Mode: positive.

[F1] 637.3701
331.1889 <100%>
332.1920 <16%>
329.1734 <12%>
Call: Unknown. RT 3.8 min.

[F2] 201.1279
157.1018 <100%> = C12H13+ (C2H4O lost)
141.0702 <100%> = C11H9+ (C3H8O lost)
129.0697 <93%> = C10H9+ (C4H8O lost)
117.0705 <60%> = C9H9+ (C5H8O lost)
155.0855 <58%> = C12H11+ (C2H6O lost)
145.1016 <50%> = C11H13+ (C3H4O lost)
142.0773 <44%> = C11H10+•
201.1290 <44%> = precursor
131.0853 <41%> = C10H11+ (C4H6O lost)
183.1169 <41%> = C14H15+ (H2O lost)
Call: Ion formula C14H17O+; adduct and structure open. (p = 0.99). RT 3.4 min.

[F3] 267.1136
249.1031 <100%> = C16H13N2O+ (H2O lost)
180.0812 <28%> = C13H10N+ (C3H5NO2 lost)
208.0764 <23%> = C14H10NO+ (C2H5NO lost)
250.1061 <16%>
234.0804 <9%>
Call: Likely formula C16H14N2O2 ([M+H]+, ion C16H15N2O2+). (p = 0.99). RT 3.9 min.

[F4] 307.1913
187.1487 <100%> = C14H19+
145.1018 <78%> = C11H13+
213.1648 <56%> = C16H21+ (C2H6O4 lost)
189.1646 <54%> = C14H21+
131.0856 <52%> = C10H11+
147.1174 <43%> = C11H15+
159.1174 <42%> = C12H15+
105.0704 <40%> = C8H9+
157.1016 <34%> = C12H13+
133.1015 <32%> = C10H13+
Call: Ion formula C18H27O4+; adduct and structure open. (p = 0.98). RT 4.0 min.

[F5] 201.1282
157.1021 <100%> = C12H13+ (C2H4O lost)
141.0703 <90%> = C11H9+ (C3H8O lost)
129.0703 <84%> = C10H9+ (C4H8O lost)
155.0859 <59%> = C12H11+ (C2H6O lost)
117.0708 <58%> = C9H9+ (C5H8O lost)
142.0775 <56%> = C11H10+•
145.1018 <44%> = C11H13+ (C3H4O lost)
201.1283 <43%> = precursor
183.1174 <35%> = C14H15+ (H2O lost)
131.0861 <31%> = C10H11+ (C4H6O lost)
Call: Ion formula C14H17O+; adduct and structure open. (p = 0.99). RT 4.1 min.

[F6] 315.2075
144.0811 <100%> = C10H10N+
212.1448 <14%> = C15H18N+
145.0841 <11%>
175.0393 <9%>
287.0207 <8%>
156.0810 <6%> = C11H10N+
Call: Likely formula C19H26N2O2 ([M+H]+, ion C19H27N2O2+). Class: Indoles and derivatives. (p = 0.96). RT 3.8 min.
Chance of each structure for C19H26N2O2 [M+H]+: C=CC(C)(C)c1[nH]c2ccccc2c1CCNC(=O)CCCO (in silico): 0.14 | other: 0.86

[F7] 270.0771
270.0770 <100%> = precursor
224.0716 <43%> = C14H10NO2+ (CH2O2 lost)
196.0766 <32%> = C13H10NO+ (C2H2O3 lost)
132.0449 <30%> = C8H6NO+
252.0676 <17%>
178.0649 <12%> = C13H8N+ (C2H4O4 lost)
168.0810 <11%> = C12H10N+
206.0608 <10%> = C14H8NO+ (CH2O2 + H2O lost)
234.0587 <9%>
225.0755 <7%>
Call: Likely formula C15H11NO4 ([M+H]+, ion C15H12NO4+). (p = 0.96). RT 3.1 min.

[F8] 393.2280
159.1177 <100%> = C12H15+
185.1331 <99%> = C14H17+
211.1486 <61%> = C16H19+
229.1586 <24%> = C16H21O+
157.1015 <22%> = C12H13+
143.0856 <21%> = C11H11+
186.1358 <18%>
145.1012 <17%> = C11H13+
160.1203 <15%>
183.1169 <14%> = C14H15+
Call: Level 3: related to the [M+H]+ ion of Mevinic acid, CCC(C)C(=O)OC1CCC=C2C=CC(C)C(CCC(O)CC(O)CC(=O)O)C21, with -CH4 (-16.0313 Da). Likely C22H32O6, observed as [M+H]+. Treat the relationship as a lead only. RT 4.0 min.

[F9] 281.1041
213.0902 <100%> = C12H11N3O+•
212.0828 <68%> = C12H10N3O+ (C3H3NO lost)
173.0714 <52%> = C10H9N2O+
281.1047 <45%> = precursor
236.0830 <43%> = C14H10N3O+ (CH3NO lost)
241.0850 <37%> = C13H11N3O2+•
200.0821 <31%> = C11H10N3O+ (C4H3NO lost)
147.0560 <27%> = C8H7N2O+
253.1095 <27%> = C14H13N4O+ (CO lost)
199.0751 <26%>
Call: Likely formula C15H12N4O2 ([M+H]+, ion C15H13N4O2+). Class: Diazanaphthalenes. (p = 0.95). RT 3.1 min.

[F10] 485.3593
184.1704 <100%> = C11H22NO+
485.3586 <86%> = precursor
385.2708 <27%> = C20H37N2O5+
102.0916 <18%> = C5H12NO+
185.1727 <12%>
245.1497 <10%> = C11H21N2O4+
302.2012 <9%>
202.1072 <7%> = C9H16NO4+
345.2416 <7%>
285.1837 <5%>
Call: Likely formula C26H48N2O6 ([M+H]+, ion C26H49N2O6+). (p = 0.95). RT 0.2 min.
Chance of each structure for C26H48N2O6 [M+H]+: CC1(C)CC(OC(=O)CCC(=O)OC2CC(C)(C)N(CCO)C(C)(C)C2)CC(C)(C)N1CCO: 0.49 | CCON1C(C)(C)CC(OC(=O)CCC(=O)OC2CC(C)(C)N(OCC)C(C)(C)C2)CC1(C)C: 0.05 | other: 0.46

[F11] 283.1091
265.0979 <100%> = C16H13N2O2+ (H2O lost)
224.0713 <19%> = C14H10NO2+ (C2H5NO lost)
266.1011 <16%>
196.0764 <12%> = C13H10NO+ (C3H5NO2 lost)
250.0747 <7%>
Call: Likely formula C16H14N2O3 ([M+H]+, ion C16H15N2O3+). (p = 0.89). RT 3.3 min.

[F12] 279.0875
191.0708 <100%> = C11H11O3+ (C3H4O3 lost)
261.0768 <37%> = C14H13O5+ (H2O lost)
219.0658 <31%> = C12H11O4+ (C2H4O2 lost)
151.0395 <29%> = C8H7O3+
279.0872 <26%> = precursor
243.0670 <15%> = C14H11O4+ (2 H2O lost)
217.0845 <13%>
215.0703 <12%> = C13H11O3+ (CH2O2 + H2O lost)
187.0747 <11%>
190.0625 <10%> = C11H10O3+•
Call: Likely formula C14H14O6 ([M+H]+, ion C14H15O6+). Class: Benzopyrans. (p = 0.99). RT 2.8 min.
Chance of each structure for C14H14O6 [M+H]+: Alternaritin D, Cc1cc(O)cc2oc(CC(O)CC(=O)O)cc(=O)c12: 0.45 | other: 0.55

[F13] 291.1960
187.1486 <100%> = C14H19+
145.1017 <98%> = C11H13+
189.1649 <96%> = C14H21+
213.1648 <90%> = C16H21+ (C2H6O3 lost)
131.0861 <75%> = C10H11+
273.1869 <72%> = C18H25O2+ (H2O lost)
159.1179 <58%> = C12H15+
133.1019 <54%> = C10H13+
185.1332 <51%> = C14H17+
105.0708 <50%> = C8H9+
Call: Ion formula C18H27O3+; adduct and structure open. (p = 1.00). RT 3.9 min.

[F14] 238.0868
132.0448 <100%> = C8H6NO+
208.0761 <97%> = C14H10NO+ (CH2O lost)
236.0716 <92%>
165.0701 <89%> = C13H9+ (C2H3NO2 lost)
220.0759 <51%> = C15H10NO+ (H2O lost)
180.0818 <48%> = C13H10N+ (C2H2O2 lost)
238.0875 <48%> = precursor
192.0808 <44%> = C14H10N+ (CH2O2 lost)
209.0791 <20%>
190.0654 <19%> = C14H8N+ (CH4O2 lost)
Call: Ion formula C15H12NO2+; adduct and structure open. (p = 1.00). RT 3.5 min.

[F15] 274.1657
114.0919 <100%> = C6H12NO+
72.0817 <97%> = C4H10N+
118.0868 <73%> = C5H12NO2+
168.1392 <28%> = C10H18NO+
160.0973 <14%> = C7H14NO3+
237.1597 <13%>
142.0874 <12%> = C7H12NO2+
115.0765 <11%> = C6H11O2+
69.0719 <8%>
194.1553 <7%> = C12H20NO+ (CH4O4 lost)
Call: Likely formula C13H23NO5 ([M+H]+, ion C13H24NO5+). Class: Carboxylic acids and derivatives. (p = 0.95). RT 3.2 min.

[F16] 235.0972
123.0451 <100%>
169.1007 <56%>
129.0692 <41%>
141.0704 <31%> = C11H9+ (C2H6O4 lost)
155.0864 <23%> = C12H11+ (CH4O4 lost)
154.0782 <21%> = C12H10+•
128.0629 <19%> = C10H8+•
197.0961 <19%>
171.0827 <14%>
143.0854 <14%> = C11H11+ (C2H4O4 lost)
Call: Ion formula C13H15O4+; adduct and structure open. (p = 0.94). RT 2.9 min.

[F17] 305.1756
159.1174 <100%> = C12H15+
157.1024 <54%> = C12H13+
208.1121 <54%>
143.0878 <53%>
161.0971 <42%> = C11H13O+
131.0874 <40%>
145.1017 <37%> = C11H13+
161.1329 <30%> = C12H17+
147.0817 <29%> = C10H11O+
105.0702 <27%> = C8H9+
Call: Ion formula C18H25O4+; adduct and structure open. (p = 0.98). RT 3.5 min.

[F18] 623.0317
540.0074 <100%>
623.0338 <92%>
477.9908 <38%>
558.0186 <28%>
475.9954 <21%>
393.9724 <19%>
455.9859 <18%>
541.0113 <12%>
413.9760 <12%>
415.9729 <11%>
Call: Unassigned. RT 0.8 min.

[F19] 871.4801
447.2365 <100%> = C23H36NaO7+
448.2395 <24%>
445.2221 <11%>
Call: Ion formula C46H72NaO14+; adduct and structure open. (p = 0.90). RT 3.3 min.

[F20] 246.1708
86.0972 <100%> = C5H12N+
132.1031 <33%> = C6H14NO2+
200.0709 <32%>
87.1007 <6%>
106.0876 <5%> = C4H12NO2+
71.0733 <5%>
115.0761 <4%> = C6H11O2+
Call: Ion formula C12H24NO4+; adduct and structure open. Class: Carboxylic acids and derivatives. (p = 1.00). RT 2.4 min.

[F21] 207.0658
207.0660 <100%> = precursor
161.0605 <87%> = C10H9O2+ (CH2O2 lost)
151.0392 <26%> = C8H7O3+ (C3H4O lost)
151.0753 <15%> = C9H11O2+ (C2O2 lost)
137.0611 <13%> = C8H9O2+ (C3H2O2 lost)
163.0390 <13%> = C9H7O3+ (C2H4O lost)
135.0437 <11%> = C8H7O2+ (C3H4O2 lost)
105.0705 <10%> = C8H9+
133.0643 <9%> = C9H9O+ (C2H2O3 lost)
162.0648 <9%>
Call: Likely formula C11H10O4 ([M+H]+, ion C11H11O4+). (p = 0.99). RT 2.7 min.

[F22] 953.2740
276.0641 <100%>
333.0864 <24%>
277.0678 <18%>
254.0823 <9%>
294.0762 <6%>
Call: Not annotated. RT 3.1 min.

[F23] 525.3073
120.0814 <100%> = C8H10N+
219.1500 <96%> = C13H19N2O+
233.1661 <42%> = C14H21N2O+
247.1455 <41%> = C14H19N2O2+
86.0970 <32%> = C5H12N+
279.1708 <31%> = C15H23N2O3+
185.1658 <22%> = C10H21N2O+
220.1534 <16%>
261.1613 <13%> = C15H21N2O2+
166.0873 <13%> = C9H12NO2+
Call: Likely formula C29H40N4O5 ([M+H]+, ion C29H41N4O5+). (p = 0.96). RT 3.8 min.
Chance of each structure for C29H40N4O5 [M+H]+: CC(C)CC(NC(=O)C(NC(=O)C(N)Cc1ccccc1)C(C)C)C(=O)NC(Cc1ccccc1)C(=O)O (in silico): 0.18 | CCC(C)C(NC(=O)C(NC(=O)C(N)Cc1ccccc1)C(C)C)C(=O)NC(Cc1ccccc1)C(=O)O (in silico): 0.05 | other: 0.77

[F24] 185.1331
155.0859 <100%> = C12H11+ (C2H6 lost)
141.0706 <80%> = C11H9+ (C3H8 lost)
153.0700 <47%>
142.0757 <30%>
115.0547 <25%> = C9H7+ (C5H10 lost)
168.0937 <22%>
128.0630 <20%> = C10H8+•
154.0758 <19%>
129.0688 <18%>
156.0890 <17%>
Call: Ion formula C14H17+; adduct and structure open. (p = 1.00). RT 4.1 min.

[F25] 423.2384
159.1176 <100%> = C12H15+
185.1330 <95%> = C14H17+
211.1481 <48%> = C16H19+
229.1600 <40%> = C16H21O+
145.1015 <26%> = C11H13+
157.1019 <25%> = C12H13+
161.1326 <23%> = C12H17+
143.0851 <22%> = C11H11+
201.1637 <19%> = C15H21+
225.1643 <16%> = C17H21+
Call: Likely formula C23H34O7 ([M+H]+, ion C23H35O7+). (p = 0.92). RT 4.1 min.

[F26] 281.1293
134.0969 <100%> = C9H12N+
120.0448 <63%> = C7H6NO+
148.0399 <34%> = C8H6NO2+
146.0241 <34%>
281.1294 <30%> = precursor
119.0734 <14%> = C8H9N+•
131.0489 <13%> = C9H7O+
222.0920 <13%> = C15H12NO+ (C2H5NO lost)
161.0476 <12%> = C9H7NO2+•
147.0676 <9%>
Call: [M+H]+ of cyclopeptine (C17H16N2O2); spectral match. CN1C(=O)c2ccccc2N=C(O)C1Cc1ccccc1. Class: Organoheterocyclic compounds > Benzodiazepines. RT 3.7 min.

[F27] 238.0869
238.0871 <100%> = precursor
192.0811 <79%> = C14H10N+ (CH2O2 lost)
165.0703 <55%> = C13H9+ (C2H3NO2 lost)
132.0446 <22%> = C8H6NO+
220.0762 <14%> = C15H10NO+ (H2O lost)
193.0847 <10%>
191.0731 <7%>
166.0738 <7%>
182.0975 <5%> = C13H12N+ (C2O2 lost)
190.0648 <5%>
Call: Putatively Viridicatin (C15H11NO2, [M+H]+): O=c1[nH]c2ccccc2c(-c2ccccc2)c1O. Compound class: Organoheterocyclic compounds > Quinolines and derivatives. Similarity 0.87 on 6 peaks. RT 4.1 min.

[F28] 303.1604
155.0858 <100%> = C12H11+
181.1016 <61%> = C14H13+
207.1170 <49%> = C16H15+ (C2H8O4 lost)
167.0852 <23%> = C13H11+
159.0816 <21%> = C11H11O+
156.0890 <17%>
166.0776 <14%> = C13H10+•
182.1052 <13%>
225.1286 <13%> = C16H17O+ (C2H6O3 lost)
179.0864 <11%>
Call: Ion formula C18H23O4+; adduct and structure open. (p = 0.99). RT 3.9 min.

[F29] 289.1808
159.1171 <100%> = C12H15+
185.1334 <99%> = C14H17+
211.1498 <41%> = C16H19+ (C2H6O3 lost)
143.0862 <40%> = C11H11+
157.1021 <39%> = C12H13+
169.1012 <30%> = C13H13+
145.1026 <27%> = C11H13+
183.1183 <24%> = C14H15+
131.0851 <24%> = C10H11+
187.1486 <22%> = C14H19+
Call: Ion formula C18H25O3+; adduct and structure open. (p = 0.99). RT 4.1 min.
Chance of each structure for C18H26O4 [M+H-H2O]+: Compactin diol lactone, CC1C=CC2=CCCC(O)C2C1CCC1CC(O)CC(=O)O1: 0.10 | CC1C=C2C=CCC(CCC3CC(O)CC(=O)O3)C2C(O)C1: 0.07 | other: 0.83

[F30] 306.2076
288.1970 <100%> = C18H26NO2+ (H2O lost)
306.2074 <42%> = precursor
146.0249 <28%>
131.0746 <17%>
134.0970 <14%> = C9H12N+
159.1152 <13%>
260.2015 <12%> = C17H26NO+ (CH2O2 lost)
130.0661 <12%> = C9H8N+
289.2020 <11%>
172.1122 <10%> = C12H14N+
Call: Likely formula C18H27NO3 ([M+H]+, ion C18H28NO3+). (p = 0.92). RT 3.2 min.
Chance of each structure for C18H27NO3 [M+H]+: CCCCCC(O)C=CCNC(Cc1ccccc1)C(=O)O: 0.07 | COc1cc2c(cc1O)CCN1CC(CC(C)C)C(O)CC21: 0.05 | other: 0.88

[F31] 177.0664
146.0243 <100%>
90.0346 <38%> = C6H4N+ (C3H5NO2 lost)
130.0656 <16%>
147.0274 <9%>
Call: Ion formula C9H9N2O2+; adduct and structure open. (p = 1.00). RT 3.0 min.

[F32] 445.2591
243.1749 <100%> = C17H23O+
215.1804 <56%> = C16H23+
225.1646 <53%> = C17H21+
151.0395 <52%> = C8H7O3+
185.1332 <36%> = C14H17+
175.1487 <36%> = C13H19+
367.2285 <35%> = C24H31O3+ (C2H6O3 lost)
395.2238 <35%> = C25H31O4+ (CH6O2 lost)
159.1173 <33%> = C12H15+
377.2130 <28%> = C25H29O3+ (CH8O3 lost)
Call: Ion formula C26H37O6+; adduct and structure open. (p = 0.99). RT 4.1 min.

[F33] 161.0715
161.0712 <100%> = precursor
120.0450 <72%> = C7H6NO+ (C2H3N lost)
92.0500 <41%> = C6H6N+ (C3H3NO lost)
130.0309 <13%>
121.0478 <5%>
65.0406 <3%>
Call: Ion formula C9H9N2O+; adduct and structure open. Class: Diazanaphthalenes. (p = 1.00). RT 2.5 min.

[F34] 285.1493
155.0860 <100%> = C12H11+
181.1018 <76%> = C14H13+
207.1176 <69%> = C16H15+ (C2H6O3 lost)
166.0779 <26%> = C13H10+•
167.0865 <21%> = C13H11+
192.0948 <19%> = C15H12+•
165.0704 <18%> = C13H9+
205.1024 <16%> = C16H13+ (C2H8O3 lost)
179.0867 <15%> = C14H11+
193.0998 <15%>
Call: Ion formula C18H21O3+; adduct and structure open. Class: Naphthalenes. (p = 1.00). RT 4.2 min.

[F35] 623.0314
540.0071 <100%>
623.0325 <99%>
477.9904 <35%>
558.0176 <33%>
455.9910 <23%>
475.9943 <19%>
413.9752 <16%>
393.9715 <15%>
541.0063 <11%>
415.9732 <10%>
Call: No confident match or formula. RT 1.3 min.

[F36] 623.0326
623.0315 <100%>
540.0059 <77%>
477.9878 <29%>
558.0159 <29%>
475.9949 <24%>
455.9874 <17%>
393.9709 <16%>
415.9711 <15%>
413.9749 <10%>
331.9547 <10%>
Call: Unassigned. RT 1.3 min.

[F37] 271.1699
167.0860 <100%> = C13H11+
211.1496 <92%> = C16H19+ (C2H4O2 lost)
159.1179 <71%> = C12H15+
143.0865 <34%> = C11H11+
165.0699 <33%>
185.1323 <30%> = C14H17+ (C4H6O2 lost)
157.1015 <29%> = C12H13+
169.1000 <29%>
168.0894 <28%>
183.1176 <25%> = C14H15+ (C4H8O2 lost)
Call: Ion formula C18H23O2+; adduct and structure open. (p = 0.99). RT 4.2 min.
Chance of each structure: Cc1ccc2c(c1CCC1CC(O)CC(=O)O1)CCCC2 as [M+H-H2O]+: 0.09 | Compactin diol lactone, CC1C=CC2=CCCC(O)C2C1CCC1CC(O)CC(=O)O1 as [M+H-2H2O]+: 0.05 | other: 0.86

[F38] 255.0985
165.0662 <100%> = C8H9N2O2+ (C3H6O3 lost)
131.0744 <37%>
130.0663 <30%> = C9H8N+
119.0732 <22%> = C8H9N+•
132.0585 <11%>
160.0643 <11%> = C9H8N2O+•
177.0639 <9%>
148.0617 <9%> = C5H10NO4+
118.0672 <8%>
195.0771 <8%> = C9H11N2O3+ (C2H4O2 lost)
Call: Ion formula C11H15N2O5+; adduct and structure open. Class: Benzene and substituted derivatives. (p = 1.00). RT 1.6 min.

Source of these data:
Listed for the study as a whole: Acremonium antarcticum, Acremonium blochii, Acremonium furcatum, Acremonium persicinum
Acquired on: impact HD
Preparation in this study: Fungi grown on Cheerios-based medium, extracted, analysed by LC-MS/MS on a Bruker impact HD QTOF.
Medium: Cheerios-based medium
Method: LC-MS/MS, Bruker impact HD
Dataset: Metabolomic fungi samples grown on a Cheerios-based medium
